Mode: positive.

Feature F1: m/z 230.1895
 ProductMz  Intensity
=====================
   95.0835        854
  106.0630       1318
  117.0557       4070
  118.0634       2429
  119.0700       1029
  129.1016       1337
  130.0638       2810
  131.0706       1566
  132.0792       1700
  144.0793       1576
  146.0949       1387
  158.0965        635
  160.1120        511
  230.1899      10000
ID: Ion formula C16H24N+; adduct and structure open. Observed at 380 s.
Annotated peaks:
95.0835 = C7H11+
106.0630 = C7H8N+
118.0634 = C8H8N+
130.0638 = C9H8N+
132.0792 = C9H10N+
144.0793 = C10H10N+
146.0949 = C10H12N+
158.0965 = C11H12N+
160.1120 = C11H14N+
230.1899 = precursor

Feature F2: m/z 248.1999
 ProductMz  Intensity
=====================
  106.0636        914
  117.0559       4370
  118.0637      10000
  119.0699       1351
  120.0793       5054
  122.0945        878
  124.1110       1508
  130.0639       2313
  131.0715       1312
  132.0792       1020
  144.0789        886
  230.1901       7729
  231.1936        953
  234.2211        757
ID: Ion formula C16H26NO+; adduct and structure open. Observed at 422 s.
Annotated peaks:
106.0636 = C7H8N+
118.0637 = C8H8N+
120.0793 = C8H10N+
122.0945 = C8H12N+
124.1110 = C8H14N+
130.0639 = C9H8N+
132.0792 = C9H10N+
230.1901 = C16H24N+

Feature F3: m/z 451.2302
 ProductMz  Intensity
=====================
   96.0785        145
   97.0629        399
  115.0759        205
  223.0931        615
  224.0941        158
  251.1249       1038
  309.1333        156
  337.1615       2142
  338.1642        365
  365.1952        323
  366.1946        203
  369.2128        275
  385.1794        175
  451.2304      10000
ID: Likely formula C22H36O8 ([M+Na]+, ion C22H36NaO8+). Observed at 670 s.
Annotated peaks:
115.0759 = C6H11O2+
309.1333 = C16H21O6+
365.1952 = C20H29O6+
451.2304 = precursor

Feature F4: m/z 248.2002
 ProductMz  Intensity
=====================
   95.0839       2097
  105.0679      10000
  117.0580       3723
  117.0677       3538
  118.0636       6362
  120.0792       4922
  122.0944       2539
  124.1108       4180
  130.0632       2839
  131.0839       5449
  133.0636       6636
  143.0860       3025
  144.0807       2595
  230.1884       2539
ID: Likely formula C16H25NO ([M+H]+, ion C16H26NO+). Observed at 566 s.
Annotated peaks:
95.0839 = C7H11+
105.0679 = C8H9+
117.0677 = C9H9+
118.0636 = C8H8N+
120.0792 = C8H10N+
122.0944 = C8H12N+
124.1108 = C8H14N+
130.0632 = C9H8N+
131.0839 = C10H11+
133.0636 = C9H9O+
230.1884 = C16H24N+

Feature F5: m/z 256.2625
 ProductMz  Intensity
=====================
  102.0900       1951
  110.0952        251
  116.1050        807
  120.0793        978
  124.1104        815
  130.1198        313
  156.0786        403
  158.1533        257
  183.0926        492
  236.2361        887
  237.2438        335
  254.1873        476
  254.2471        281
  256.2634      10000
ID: Likely formula C16H33NO ([M+H]+, ion C16H34NO+). Likely class: Fatty Acyls. Observed at 728 s.
Annotated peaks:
102.0900 = C5H12NO+
110.0952 = C7H12N+
116.1050 = C6H14NO+
124.1104 = C8H14N+
130.1198 = C7H16NO+
158.1533 = C9H20NO+
256.2634 = precursor

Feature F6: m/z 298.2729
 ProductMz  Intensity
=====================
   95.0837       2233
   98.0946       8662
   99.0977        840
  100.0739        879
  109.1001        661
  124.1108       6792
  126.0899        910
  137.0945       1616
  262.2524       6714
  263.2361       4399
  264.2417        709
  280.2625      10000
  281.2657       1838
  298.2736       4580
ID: Likely formula C18H35NO2 ([M+H]+, ion C18H36NO2+). Observed at 523 s.
Annotated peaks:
95.0837 = C7H11+
98.0946 = C6H12N+
100.0739 = C5H10NO+
109.1001 = C8H13+
124.1108 = C8H14N+
126.0899 = C7H12NO+
137.0945 = C9H13O+
262.2524 = C18H32N+
263.2361 = C18H31O+
280.2625 = C18H34NO+
298.2736 = precursor
Possible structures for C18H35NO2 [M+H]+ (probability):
7% Streptoaminal-9n, CCCCCCCCCC1CC(O)CC2(CCCCN2)O1
5% Streptoaminal-9i, CC(C)CCCCCCC1CC(O)CC2(CCCCN2)O1
88% other

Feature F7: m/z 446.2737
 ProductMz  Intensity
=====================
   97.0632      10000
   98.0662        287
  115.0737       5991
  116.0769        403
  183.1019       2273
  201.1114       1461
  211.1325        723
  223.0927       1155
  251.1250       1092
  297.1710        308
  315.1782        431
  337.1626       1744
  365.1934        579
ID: Ion formula C22H40NO8+; adduct and structure open. This ion alone may not settle the call. Observed at 668 s.
Annotated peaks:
97.0632 = C6H9O+
115.0737 = C6H11O2+
201.1114 = C10H17O4+
211.1325 = C12H19O3+
223.0927 = C12H15O4+
315.1782 = C16H27O6+
365.1934 = C20H29O6+

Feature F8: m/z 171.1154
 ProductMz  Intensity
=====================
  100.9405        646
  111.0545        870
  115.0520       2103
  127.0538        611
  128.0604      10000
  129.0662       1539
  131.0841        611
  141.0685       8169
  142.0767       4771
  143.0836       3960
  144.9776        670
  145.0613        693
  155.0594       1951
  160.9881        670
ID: Ion formula C13H15+; adduct and structure open. Observed at 470 s.
Annotated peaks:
115.0520 = C9H7+
127.0538 = C10H7+
131.0841 = C10H11+
141.0685 = C11H9+
143.0836 = C11H11+

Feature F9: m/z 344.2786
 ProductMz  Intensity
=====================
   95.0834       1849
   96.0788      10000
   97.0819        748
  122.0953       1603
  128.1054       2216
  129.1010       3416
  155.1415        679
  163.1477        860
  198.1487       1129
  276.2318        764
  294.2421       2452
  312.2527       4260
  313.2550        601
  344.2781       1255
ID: Ion formula C19H38NO4+; adduct and structure open. Observed at 413 s.
Annotated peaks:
95.0834 = C7H11+
96.0788 = C6H10N+
122.0953 = C8H12N+
128.1054 = C7H14NO+
155.1415 = C10H19O+
163.1477 = C12H19+
198.1487 = C11H20NO2+
276.2318 = C18H30NO+
294.2421 = C18H32NO2+
312.2527 = C18H34NO3+
344.2781 = precursor

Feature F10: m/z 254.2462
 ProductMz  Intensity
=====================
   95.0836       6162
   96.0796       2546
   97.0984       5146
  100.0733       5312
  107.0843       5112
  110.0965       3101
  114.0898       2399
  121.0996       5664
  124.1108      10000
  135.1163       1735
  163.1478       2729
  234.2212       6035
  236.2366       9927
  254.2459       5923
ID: Ion formula C16H32NO+; adduct and structure open. Observed at 673 s.
Annotated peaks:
95.0836 = C7H11+
96.0796 = C6H10N+
100.0733 = C5H10NO+
107.0843 = C8H11+
110.0965 = C7H12N+
114.0898 = C6H12NO+
121.0996 = C9H13+
124.1108 = C8H14N+
135.1163 = C10H15+
236.2366 = C16H30N+
254.2459 = precursor

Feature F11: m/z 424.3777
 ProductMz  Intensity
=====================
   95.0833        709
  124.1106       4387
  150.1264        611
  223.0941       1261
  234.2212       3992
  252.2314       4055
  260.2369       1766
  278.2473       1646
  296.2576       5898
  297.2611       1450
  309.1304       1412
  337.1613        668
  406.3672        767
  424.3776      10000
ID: Ion formula C26H50NO3+; adduct and structure open. Observed at 599 s.
Annotated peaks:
95.0833 = C7H11+
124.1106 = C8H14N+
150.1264 = C10H16N+
234.2212 = C16H28N+
252.2314 = C16H30NO+
278.2473 = C18H32NO+
296.2576 = C18H34NO2+
406.3672 = C26H48NO2+
424.3776 = precursor

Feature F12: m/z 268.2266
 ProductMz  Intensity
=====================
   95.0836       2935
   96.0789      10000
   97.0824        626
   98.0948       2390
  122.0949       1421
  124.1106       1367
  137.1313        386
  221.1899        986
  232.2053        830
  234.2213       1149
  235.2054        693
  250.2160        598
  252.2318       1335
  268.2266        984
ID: Ion formula C16H30NO2+; adduct and structure open. Observed at 400 s.
Annotated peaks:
95.0836 = C7H11+
96.0789 = C6H10N+
98.0948 = C6H12N+
122.0949 = C8H12N+
124.1106 = C8H14N+
221.1899 = C15H25O+
232.2053 = C16H26N+
250.2160 = C16H28NO+
268.2266 = precursor

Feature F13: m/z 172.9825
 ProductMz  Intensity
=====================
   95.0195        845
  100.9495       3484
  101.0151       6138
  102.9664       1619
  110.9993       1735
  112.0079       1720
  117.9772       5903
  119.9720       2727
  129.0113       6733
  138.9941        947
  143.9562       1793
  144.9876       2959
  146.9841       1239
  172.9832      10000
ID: Likely formula C5H4N2OS2 ([M+H]+, ion C5H5N2OS2+). Observed at 456 s.
Annotated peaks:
100.9495 = C3HS2+
101.0151 = C3H5N2S+
102.9664 = C3H3S2+
110.9993 = C4H3N2S+
117.9772 = C3H4NS2+
129.0113 = C4H5N2OS+
138.9941 = C5H3N2OS+
143.9562 = C4H2NOS2+
144.9876 = C4H5N2S2+
172.9832 = precursor

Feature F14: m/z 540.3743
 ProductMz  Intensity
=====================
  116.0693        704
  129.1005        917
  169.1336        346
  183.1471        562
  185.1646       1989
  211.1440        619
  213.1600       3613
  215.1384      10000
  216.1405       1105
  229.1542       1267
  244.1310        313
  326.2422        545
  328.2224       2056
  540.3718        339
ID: Likely formula C27H49N5O6 ([M+H]+, ion C27H50N5O6+). Observed at 341 s.
Annotated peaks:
116.0693 = C5H10NO2+
183.1471 = C10H19N2O+
185.1646 = C10H21N2O+
215.1384 = C10H19N2O3+
326.2422 = C17H32N3O3+
328.2224 = C16H30N3O4+
540.3718 = precursor

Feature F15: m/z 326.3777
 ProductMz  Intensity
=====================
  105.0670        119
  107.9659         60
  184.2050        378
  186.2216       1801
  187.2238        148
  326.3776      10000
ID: Ion formula C22H48N+; adduct and structure open. Likely class: Organonitrogen compounds. Observed at 705 s.
Annotated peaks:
184.2050 = C12H26N+
186.2216 = C12H28N+
326.3776 = precursor

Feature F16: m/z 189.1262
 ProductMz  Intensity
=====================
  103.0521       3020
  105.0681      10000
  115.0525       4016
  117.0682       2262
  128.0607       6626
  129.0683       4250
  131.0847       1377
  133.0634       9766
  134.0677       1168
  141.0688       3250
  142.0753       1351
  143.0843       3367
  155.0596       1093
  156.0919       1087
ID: Ion formula C13H17O+; adduct and structure open. Observed at 550 s.
Annotated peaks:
103.0521 = C8H7+
105.0681 = C8H9+
115.0525 = C9H7+
117.0682 = C9H9+
129.0683 = C10H9+
131.0847 = C10H11+
133.0634 = C9H9O+
141.0688 = C11H9+
143.0843 = C11H11+

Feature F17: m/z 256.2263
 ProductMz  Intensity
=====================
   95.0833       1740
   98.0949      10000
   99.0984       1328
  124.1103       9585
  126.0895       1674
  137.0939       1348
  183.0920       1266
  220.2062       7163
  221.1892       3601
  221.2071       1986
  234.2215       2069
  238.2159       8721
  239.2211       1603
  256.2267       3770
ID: Likely formula C15H29NO2 ([M+H]+, ion C15H30NO2+). Observed at 401 s.
Annotated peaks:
95.0833 = C7H11+
98.0949 = C6H12N+
124.1103 = C8H14N+
126.0895 = C7H12NO+
137.0939 = C9H13O+
220.2062 = C15H26N+
221.1892 = C15H25O+
238.2159 = C15H28NO+
256.2267 = precursor

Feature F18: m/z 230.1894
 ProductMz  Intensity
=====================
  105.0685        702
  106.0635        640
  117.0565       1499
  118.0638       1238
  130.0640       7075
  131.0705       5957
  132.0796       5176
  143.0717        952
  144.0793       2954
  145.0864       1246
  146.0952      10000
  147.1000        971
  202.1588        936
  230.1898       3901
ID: Ion formula C16H24N+; adduct and structure open. Observed at 533 s.
Annotated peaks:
105.0685 = C8H9+
106.0635 = C7H8N+
118.0638 = C8H8N+
130.0640 = C9H8N+
132.0796 = C9H10N+
144.0793 = C10H10N+
146.0952 = C10H12N+
202.1588 = C14H20N+
230.1898 = precursor

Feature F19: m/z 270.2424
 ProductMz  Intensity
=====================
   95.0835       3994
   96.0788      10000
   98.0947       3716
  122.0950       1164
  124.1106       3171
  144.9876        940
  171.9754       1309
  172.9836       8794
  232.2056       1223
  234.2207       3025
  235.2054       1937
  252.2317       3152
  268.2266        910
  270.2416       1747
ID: Likely formula C16H31NO2 ([M+H]+, ion C16H32NO2+). Observed at 413 s.
Annotated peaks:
95.0835 = C7H11+
96.0788 = C6H10N+
98.0947 = C6H12N+
122.0950 = C8H12N+
124.1106 = C8H14N+
234.2207 = C16H28N+
235.2054 = C16H27O+
252.2317 = C16H30NO+
270.2416 = precursor

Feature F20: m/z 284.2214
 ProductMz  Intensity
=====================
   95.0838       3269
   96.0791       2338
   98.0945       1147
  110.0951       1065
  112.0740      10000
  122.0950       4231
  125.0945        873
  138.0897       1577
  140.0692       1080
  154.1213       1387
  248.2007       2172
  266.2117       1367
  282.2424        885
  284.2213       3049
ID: Likely formula C16H29NO3 ([M+H]+, ion C16H30NO3+). Observed at 405 s.
Annotated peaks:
95.0838 = C7H11+
96.0791 = C6H10N+
98.0945 = C6H12N+
110.0951 = C7H12N+
112.0740 = C6H10NO+
122.0950 = C8H12N+
125.0945 = C8H13O+
138.0897 = C8H12NO+
140.0692 = C7H10NO2+
154.1213 = C9H16NO+
248.2007 = C16H26NO+
266.2117 = C16H28NO2+
284.2213 = precursor

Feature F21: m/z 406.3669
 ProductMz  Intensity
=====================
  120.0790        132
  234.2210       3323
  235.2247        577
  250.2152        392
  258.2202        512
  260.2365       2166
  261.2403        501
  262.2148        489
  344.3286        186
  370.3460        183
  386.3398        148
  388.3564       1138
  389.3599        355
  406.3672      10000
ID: Tentative composition C26H48NO2+. Observed at 700 s.
Annotated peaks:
234.2210 = C16H28N+
250.2152 = C16H28NO+
260.2365 = C18H30N+
262.2148 = C17H28NO+
344.3286 = C24H42N+
370.3460 = C26H44N+
388.3564 = C26H46NO+
406.3672 = precursor

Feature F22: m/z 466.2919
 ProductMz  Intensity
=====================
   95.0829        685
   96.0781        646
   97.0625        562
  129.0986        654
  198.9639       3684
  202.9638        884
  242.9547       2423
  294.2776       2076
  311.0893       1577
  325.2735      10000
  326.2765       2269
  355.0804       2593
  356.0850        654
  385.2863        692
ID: [M+H]+ of LPE 17:1, C22H44NO7P (rule-based lipid annotation). Observed at 612 s.
Annotated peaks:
95.0829 = C7H11+
96.0781 = C6H10N+
97.0625 = C6H9O+
294.2776 = C19H36NO+
325.2735 = C20H37O3+

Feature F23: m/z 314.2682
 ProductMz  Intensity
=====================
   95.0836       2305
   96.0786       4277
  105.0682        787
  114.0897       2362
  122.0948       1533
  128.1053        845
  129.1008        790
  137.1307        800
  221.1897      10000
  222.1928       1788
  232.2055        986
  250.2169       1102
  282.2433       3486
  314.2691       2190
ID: Likely formula C18H35NO3 ([M+H]+, ion C18H36NO3+). Observed at 441 s.
Annotated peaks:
95.0836 = C7H11+
96.0786 = C6H10N+
105.0682 = C8H9+
114.0897 = C6H12NO+
122.0948 = C8H12N+
128.1053 = C7H14NO+
137.1307 = C10H17+
221.1897 = C15H25O+
232.2055 = C16H26N+
250.2169 = C16H28NO+
282.2433 = C17H32NO2+
314.2691 = precursor

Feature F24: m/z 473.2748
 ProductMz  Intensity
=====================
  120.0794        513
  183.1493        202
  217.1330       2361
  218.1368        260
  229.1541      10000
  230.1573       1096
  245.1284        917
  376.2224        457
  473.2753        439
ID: Likely formula C25H36N4O5 ([M+H]+, ion C25H37N4O5+). Likely class: Polypeptides. Observed at 319 s.
Annotated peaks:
120.0794 = C8H10N+
217.1330 = C13H17N2O+
473.2753 = precursor
Possible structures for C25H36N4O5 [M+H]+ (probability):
19% CCC(C)C(NC(=O)C1CCCN1C(=O)C(Cc1ccccc1)NC(=O)C1CCCN1)C(=O)O (in silico)
3% CC(C)CC(NC(=O)C1CCCN1C(=O)C(Cc1ccccc1)NC(=O)C1CCCN1)C(=O)O (in silico)
78% other

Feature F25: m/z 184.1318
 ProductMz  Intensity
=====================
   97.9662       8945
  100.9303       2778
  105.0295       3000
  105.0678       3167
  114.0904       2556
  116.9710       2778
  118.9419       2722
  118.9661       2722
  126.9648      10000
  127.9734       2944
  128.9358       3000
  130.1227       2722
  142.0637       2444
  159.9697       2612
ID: No confident match or formula. Observed at 520 s.

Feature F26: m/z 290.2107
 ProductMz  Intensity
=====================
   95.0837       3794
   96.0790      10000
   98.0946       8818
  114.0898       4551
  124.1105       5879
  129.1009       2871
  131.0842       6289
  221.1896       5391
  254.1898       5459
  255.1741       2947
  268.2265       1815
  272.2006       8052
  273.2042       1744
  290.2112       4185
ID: Likely formula C18H27NO2 ([M+H]+, ion C18H28NO2+). Observed at 379 s.
Annotated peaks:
95.0837 = C7H11+
96.0790 = C6H10N+
98.0946 = C6H12N+
114.0898 = C6H12NO+
124.1105 = C8H14N+
131.0842 = C10H11+
221.1896 = C15H25O+
254.1898 = C18H24N+
255.1741 = C18H23O+
272.2006 = C18H26NO+
290.2112 = precursor

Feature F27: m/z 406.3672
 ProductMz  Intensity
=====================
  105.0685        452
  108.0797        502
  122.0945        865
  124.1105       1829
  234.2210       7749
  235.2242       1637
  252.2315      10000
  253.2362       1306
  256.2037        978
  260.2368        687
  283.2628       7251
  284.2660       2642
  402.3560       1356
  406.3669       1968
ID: Level 4: C26H47NO2 | [M+H]+. Observed at 674 s.
Annotated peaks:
105.0685 = C8H9+
108.0797 = C7H10N+
122.0945 = C8H12N+
124.1105 = C8H14N+
234.2210 = C16H28N+
252.2315 = C16H30NO+
260.2368 = C18H30N+
283.2628 = C18H35O2+
406.3669 = precursor

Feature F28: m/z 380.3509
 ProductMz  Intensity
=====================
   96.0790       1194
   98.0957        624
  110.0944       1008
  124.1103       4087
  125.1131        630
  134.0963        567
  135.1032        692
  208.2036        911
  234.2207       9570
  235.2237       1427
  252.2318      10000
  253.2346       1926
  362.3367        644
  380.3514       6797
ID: Tentative composition C24H46NO2+. Observed at 610 s.
Annotated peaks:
96.0790 = C6H10N+
98.0957 = C6H12N+
110.0944 = C7H12N+
124.1103 = C8H14N+
134.0963 = C9H12N+
208.2036 = C14H26N+
234.2207 = C16H28N+
252.2318 = C16H30NO+
362.3367 = C24H44NO+
380.3514 = precursor

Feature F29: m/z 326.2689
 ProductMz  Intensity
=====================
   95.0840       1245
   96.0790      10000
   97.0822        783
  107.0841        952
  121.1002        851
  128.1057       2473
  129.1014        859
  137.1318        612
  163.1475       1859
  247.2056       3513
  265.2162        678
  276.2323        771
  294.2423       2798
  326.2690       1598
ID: Likely formula C19H35NO3 ([M+H]+, ion C19H36NO3+). Observed at 479 s.
Annotated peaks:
95.0840 = C7H11+
96.0790 = C6H10N+
107.0841 = C8H11+
121.1002 = C9H13+
128.1057 = C7H14NO+
137.1318 = C10H17+
163.1475 = C12H19+
247.2056 = C17H27O+
265.2162 = C17H29O2+
276.2323 = C18H30NO+
294.2423 = C18H32NO2+
326.2690 = precursor

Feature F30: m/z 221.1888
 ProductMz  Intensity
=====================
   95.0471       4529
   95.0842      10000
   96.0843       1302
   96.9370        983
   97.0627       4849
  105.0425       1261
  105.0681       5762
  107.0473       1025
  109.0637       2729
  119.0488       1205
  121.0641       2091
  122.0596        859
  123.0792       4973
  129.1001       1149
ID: Ion formula C15H25O+; adduct and structure open. Observed at 368 s.
Annotated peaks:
95.0471 = C6H7O+
95.0842 = C7H11+
97.0627 = C6H9O+
105.0681 = C8H9+
107.0473 = C7H7O+
109.0637 = C7H9O+
121.0641 = C8H9O+
123.0792 = C8H11O+

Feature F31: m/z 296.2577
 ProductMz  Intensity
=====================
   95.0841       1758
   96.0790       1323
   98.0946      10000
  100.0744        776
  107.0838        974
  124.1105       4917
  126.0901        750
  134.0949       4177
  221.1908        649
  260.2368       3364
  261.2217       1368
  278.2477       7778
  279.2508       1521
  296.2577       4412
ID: Likely formula C18H33NO2 ([M+H]+, ion C18H34NO2+). Observed at 482 s.
Annotated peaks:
95.0841 = C7H11+
96.0790 = C6H10N+
98.0946 = C6H12N+
100.0744 = C5H10NO+
107.0838 = C8H11+
124.1105 = C8H14N+
126.0901 = C7H12NO+
134.0949 = C9H12N+
260.2368 = C18H30N+
261.2217 = C18H29O+
278.2477 = C18H32NO+
296.2577 = precursor

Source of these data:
Organism: Xenorhabdus
MS platform: impact
Study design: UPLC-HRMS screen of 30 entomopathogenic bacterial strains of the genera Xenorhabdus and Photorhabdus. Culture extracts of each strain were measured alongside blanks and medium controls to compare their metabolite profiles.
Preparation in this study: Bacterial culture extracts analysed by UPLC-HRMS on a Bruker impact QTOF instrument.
Project: Xenorhabdus Photorhabdus GoetheUni
Keywords: Xenorhabdus, Photorhabus
